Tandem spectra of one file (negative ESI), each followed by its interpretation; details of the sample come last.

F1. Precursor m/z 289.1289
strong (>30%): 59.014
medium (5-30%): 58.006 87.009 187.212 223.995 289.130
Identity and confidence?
Best ion formula, uncertain: C13H21O7-. RT = 302 s CE 30.
Assigned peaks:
59.014 C2H3O2-
87.009 C3H3O3-
289.130 precursor

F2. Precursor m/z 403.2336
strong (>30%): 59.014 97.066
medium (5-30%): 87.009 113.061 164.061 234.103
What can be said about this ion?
The ion is C20H35O8-. RT = 301 s CE 30.
Assigned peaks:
59.014 C2H3O2-
87.009 C3H3O3-
97.066 C6H9O-
113.061 C6H9O2-

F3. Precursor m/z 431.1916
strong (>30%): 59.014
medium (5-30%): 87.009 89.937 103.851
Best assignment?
The ion is C20H31O10-. RT = 301 s CE 30.
Assigned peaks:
59.014 C2H3O2-
87.009 C3H3O3-

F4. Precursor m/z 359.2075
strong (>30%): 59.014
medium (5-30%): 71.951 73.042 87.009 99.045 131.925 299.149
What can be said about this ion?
The ion is C18H31O7-. RT = 301 s CE 30.
Assigned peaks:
59.014 C2H3O2-
87.009 C3H3O3-
99.045 C5H7O2-
299.149 C15H23O6- (C3H8O lost)

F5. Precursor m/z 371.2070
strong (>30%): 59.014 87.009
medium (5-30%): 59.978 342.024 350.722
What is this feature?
The ion is C19H31O7-. RT = 301 s CE 30.
Assigned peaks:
59.014 C2H3O2-
87.009 C3H3O3-

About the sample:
Organism or sample type: Caenorhabditis elegans
Acquired on: Thermo Orbitrap ID-X Tribrid
Medium: NGM plates with OP50, 51 mM NaCl
Method: negative mode lipidomics, C18
Time: day 1 adult
Material: whole worms (day 1 adults)
Genotype: wild type
Sample: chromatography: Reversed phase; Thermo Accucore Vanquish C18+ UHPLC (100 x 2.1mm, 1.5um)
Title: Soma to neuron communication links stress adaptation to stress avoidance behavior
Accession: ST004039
